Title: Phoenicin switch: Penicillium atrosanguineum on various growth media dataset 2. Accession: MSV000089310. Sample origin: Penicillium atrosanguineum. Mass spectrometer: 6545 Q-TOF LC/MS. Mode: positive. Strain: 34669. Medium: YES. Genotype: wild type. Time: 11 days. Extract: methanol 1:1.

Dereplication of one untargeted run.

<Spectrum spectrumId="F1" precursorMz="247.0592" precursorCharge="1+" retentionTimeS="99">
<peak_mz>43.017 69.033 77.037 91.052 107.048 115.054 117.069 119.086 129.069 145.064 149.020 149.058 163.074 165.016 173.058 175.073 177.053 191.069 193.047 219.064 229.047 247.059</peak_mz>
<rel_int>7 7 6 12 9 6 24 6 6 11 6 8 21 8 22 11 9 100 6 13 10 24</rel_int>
<annotation>"C2H3O+" "C4H5O+" "C6H5+" "C7H7+" "C7H7O+" "C9H7+" "C9H9+" "" "C10H9+" "C10H9O+" "" "C9H9O2+" "C10H11O2+" "C8H5O4+" "C11H9O2+" "C11H11O2+" "C10H9O3+" "C11H11O3+" "C10H9O4+" "C12H11O4+" "C13H9O4+" "C13H11O5+ precursor"</annotation>
</Spectrum>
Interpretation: Composition C13H11O5+; not identified further. Estimated probability 0.96.

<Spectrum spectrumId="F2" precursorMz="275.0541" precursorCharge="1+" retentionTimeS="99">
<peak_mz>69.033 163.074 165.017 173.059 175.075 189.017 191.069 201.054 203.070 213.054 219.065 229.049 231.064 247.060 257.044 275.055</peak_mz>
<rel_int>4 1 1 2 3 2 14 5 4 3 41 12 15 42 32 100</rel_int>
<annotation>"C4H5O+" "" "" "C11H9O2+" "C11H11O2+" "" "C11H11O3+" "C12H9O3+" "C12H11O3+" "C13H9O3+" "C12H11O4+" "C13H9O4+" "C13H11O4+" "C13H11O5+" "C14H9O5+" "C14H11O6+ precursor"</annotation>
</Spectrum>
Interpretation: Likely formula C14H10O6 ([M+H]+, ion C14H11O6+). Estimated probability 0.71.
Structure candidates for C14H10O6 [M+H]+, most likely first: 0.06 3,4,8,9-tetrahydroxy-1-methylbenzo[c]chromen-6-one, Cc1cc(O)c(O)c2oc(=O)c3cc(O)c(O)cc3c12; 0.04 3,4,9,10-tetrahydroxy-8-methylbenzo[c]chromen-6-one, Cc1cc2c(=O)oc3c(O)c(O)ccc3c2c(O)c1O; 0.04 1,2,3-trihydroxy-6-methoxyxanthen-9-one, COc1ccc2c(=O)c3c(O)c(O)c(O)cc3oc2c1; 0.86 something else

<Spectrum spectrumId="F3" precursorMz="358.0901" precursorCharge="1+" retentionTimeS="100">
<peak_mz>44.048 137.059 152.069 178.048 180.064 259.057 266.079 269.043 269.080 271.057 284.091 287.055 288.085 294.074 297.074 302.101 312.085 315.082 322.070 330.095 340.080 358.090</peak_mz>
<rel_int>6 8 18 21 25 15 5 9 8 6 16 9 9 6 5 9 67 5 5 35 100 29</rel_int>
<annotation>"C2H6N+" "C8H9O2+" "C8H10NO2+" "C9H8NO3+" "C9H10NO3+" "C14H11O5+" "C16H12NO3+" "C15H9O5+" "C16H13O4+" "C15H11O5+" "C16H14NO4+" "C15H11O6+" "C15H14NO5+" "C17H12NO4+" "C17H13O5+" "C16H16NO5+" "C17H14NO5+" "C17H15O6+" "C18H12NO5+" "C17H16NO6+" "C18H14NO6+" "C18H16NO7+ precursor"</annotation>
</Spectrum>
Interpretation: Likely formula C18H15NO7 ([M+H]+, ion C18H16NO7+). Estimated probability 0.92.

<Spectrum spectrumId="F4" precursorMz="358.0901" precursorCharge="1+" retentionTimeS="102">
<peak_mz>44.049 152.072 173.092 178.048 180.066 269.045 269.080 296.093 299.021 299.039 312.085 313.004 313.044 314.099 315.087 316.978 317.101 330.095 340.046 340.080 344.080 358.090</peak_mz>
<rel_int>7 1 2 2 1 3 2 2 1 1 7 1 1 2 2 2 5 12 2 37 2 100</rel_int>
<annotation>"C2H6N+" "" "" "C9H8NO3+" "" "C15H9O5+" "C16H13O4+" "C17H14NO4+" "" "" "C17H14NO5+" "" "" "C17H16NO5+" "C17H15O6+" "" "" "C17H16NO6+" "" "C18H14NO6+" "" "C18H16NO7+ precursor"</annotation>
</Spectrum>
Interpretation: Composition C18H16NO7+; not identified further. Estimated probability 0.98.

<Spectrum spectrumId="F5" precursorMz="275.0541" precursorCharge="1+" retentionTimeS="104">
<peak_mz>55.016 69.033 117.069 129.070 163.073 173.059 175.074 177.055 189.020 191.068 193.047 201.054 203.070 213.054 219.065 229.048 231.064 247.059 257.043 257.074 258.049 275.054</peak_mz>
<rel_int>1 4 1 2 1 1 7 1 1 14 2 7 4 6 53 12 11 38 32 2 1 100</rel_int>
<annotation>"" "C4H5O+" "" "C10H9+" "" "" "C11H11O2+" "" "" "C11H11O3+" "" "C12H9O3+" "C12H11O3+" "C13H9O3+" "C12H11O4+" "C13H9O4+" "C13H11O4+" "C13H11O5+" "C14H9O5+" "" "" "C14H11O6+ precursor"</annotation>
</Spectrum>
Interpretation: Tentative composition C14H11O6+. Estimated probability 0.80.

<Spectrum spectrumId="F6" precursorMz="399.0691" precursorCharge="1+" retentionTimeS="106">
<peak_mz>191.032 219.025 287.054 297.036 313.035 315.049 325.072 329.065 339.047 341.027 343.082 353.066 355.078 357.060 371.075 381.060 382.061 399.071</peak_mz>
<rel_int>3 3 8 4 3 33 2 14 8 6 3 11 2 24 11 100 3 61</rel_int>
<annotation>"" "" "C15H11O6+" "" "" "C16H11O7+" "" "C17H13O7+" "C18H11O7+" "C17H9O8+" "" "C19H13O7+" "" "C18H13O8+" "C19H15O8+" "C20H13O8+" "" "C20H15O9+ precursor"</annotation>
</Spectrum>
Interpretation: Likely formula C20H14O9 ([M+H]+, ion C20H15O9+). Estimated probability 0.96.

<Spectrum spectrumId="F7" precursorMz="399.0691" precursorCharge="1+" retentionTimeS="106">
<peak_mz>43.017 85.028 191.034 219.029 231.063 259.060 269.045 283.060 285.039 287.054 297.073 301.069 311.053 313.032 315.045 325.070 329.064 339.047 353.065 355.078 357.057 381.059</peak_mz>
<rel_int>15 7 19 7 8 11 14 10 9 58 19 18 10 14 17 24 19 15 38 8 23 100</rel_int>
<annotation>"C2H3O+" "C4H5O2+" "C10H7O4+" "C11H7O5+" "C13H11O4+" "C14H11O5+" "C15H9O5+" "C16H11O5+" "C15H9O6+" "C15H11O6+" "C17H13O5+" "C16H13O6+" "C17H11O6+" "C16H9O7+" "C16H11O7+" "C18H13O6+" "C17H13O7+" "C18H11O7+" "C19H13O7+" "C19H15O7+" "C18H13O8+" "C20H13O8+"</annotation>
</Spectrum>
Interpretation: Likely formula C20H14O9 ([M+H]+, ion C20H15O9+). Estimated probability 0.98.

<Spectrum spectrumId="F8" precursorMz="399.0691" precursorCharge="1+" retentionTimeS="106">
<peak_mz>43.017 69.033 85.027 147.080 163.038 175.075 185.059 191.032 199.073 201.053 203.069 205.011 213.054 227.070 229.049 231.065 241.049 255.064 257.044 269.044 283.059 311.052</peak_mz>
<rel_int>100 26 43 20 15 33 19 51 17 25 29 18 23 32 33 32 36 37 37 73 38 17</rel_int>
<annotation>"C2H3O+" "C4H5O+" "C4H5O2+" "" "C9H7O3+" "" "C12H9O2+" "C10H7O4+" "C13H11O2+" "C12H9O3+" "C12H11O3+" "" "C13H9O3+" "C14H11O3+" "C13H9O4+" "C13H11O4+" "C14H9O4+" "C15H11O4+" "C14H9O5+" "C15H9O5+" "C16H11O5+" "C17H11O6+"</annotation>
</Spectrum>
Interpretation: Likely formula C20H14O9 ([M+H]+, ion C20H15O9+). Estimated probability 0.90.

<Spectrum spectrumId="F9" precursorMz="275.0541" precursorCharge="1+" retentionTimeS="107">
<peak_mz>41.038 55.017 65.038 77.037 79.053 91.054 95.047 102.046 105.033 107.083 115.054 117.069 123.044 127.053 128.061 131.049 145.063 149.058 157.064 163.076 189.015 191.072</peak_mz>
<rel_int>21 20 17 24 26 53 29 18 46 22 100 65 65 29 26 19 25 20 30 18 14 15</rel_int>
<annotation>"C3H5+" "C3H3O+" "C5H5+" "C6H5+" "C6H7+" "C7H7+" "" "" "C7H5O+" "" "C9H7+" "" "C7H7O2+" "C10H7+" "" "C9H7O+" "C10H9O+" "" "C11H9O+" "" "" ""</annotation>
</Spectrum>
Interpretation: Precursor ion composition C14H11O6+; no structure assigned.

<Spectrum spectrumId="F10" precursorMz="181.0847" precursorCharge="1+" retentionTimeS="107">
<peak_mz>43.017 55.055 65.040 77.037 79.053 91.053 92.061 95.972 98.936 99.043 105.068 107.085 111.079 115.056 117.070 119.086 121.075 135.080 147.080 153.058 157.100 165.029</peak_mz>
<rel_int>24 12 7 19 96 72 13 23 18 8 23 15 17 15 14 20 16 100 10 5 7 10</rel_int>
<annotation>"C2H3O+" "C4H7+" "C5H5+" "C6H5+" "C6H7+" "C7H7+" "" "" "" "C5H7O2+" "C8H9+" "C8H11+" "C7H11O+" "C9H7+" "C9H9+" "C9H11+" "" "C9H11O+" "" "" "" ""</annotation>
</Spectrum>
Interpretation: Likely formula C10H12O3 ([M+H]+, ion C10H13O3+). Estimated probability 0.82.

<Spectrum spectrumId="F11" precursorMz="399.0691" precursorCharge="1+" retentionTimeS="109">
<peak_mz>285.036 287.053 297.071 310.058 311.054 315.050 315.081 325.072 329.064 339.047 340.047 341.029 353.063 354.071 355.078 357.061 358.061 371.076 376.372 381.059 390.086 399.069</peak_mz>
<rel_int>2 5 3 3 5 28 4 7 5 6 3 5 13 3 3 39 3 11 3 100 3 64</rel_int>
<annotation>"" "C15H11O6+" "" "" "C17H11O6+" "C16H11O7+" "" "C18H13O6+" "C17H13O7+" "C18H11O7+" "" "C17H9O8+" "C19H13O7+" "" "" "C18H13O8+" "" "C19H15O8+" "" "C20H13O8+" "" "C20H15O9+ precursor"</annotation>
</Spectrum>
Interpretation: Likely formula C20H14O9 ([M+H]+, ion C20H15O9+). Estimated probability 0.94.

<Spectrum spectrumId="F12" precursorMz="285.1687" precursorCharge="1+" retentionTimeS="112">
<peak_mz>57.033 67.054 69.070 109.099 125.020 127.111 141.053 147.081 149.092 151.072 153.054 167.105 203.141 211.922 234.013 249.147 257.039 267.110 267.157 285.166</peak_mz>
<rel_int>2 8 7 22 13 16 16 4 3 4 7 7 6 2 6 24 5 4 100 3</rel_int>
<annotation>"" "C5H7+" "C5H9+" "C8H13+" "" "C8H15O+" "C7H9O3+" "C10H11O+" "" "" "C8H9O3+" "C10H15O2+" "C14H19O+" "" "" "C15H21O3+" "" "" "C15H23O4+" "C15H25O5+ precursor"</annotation>
</Spectrum>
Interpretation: Likely formula C15H24O5 ([M+H]+, ion C15H25O5+). Estimated probability 0.97.
Structure candidates for C15H24O5 [M+H]+, most likely first: 0.23 6-(2,9-dihydroxynonyl)-4-hydroxy-3-methyl-2H-pyran-2-one, Cc1c(O)cc(CC(O)CCCCCCCO)oc1=O; 0.77 something else
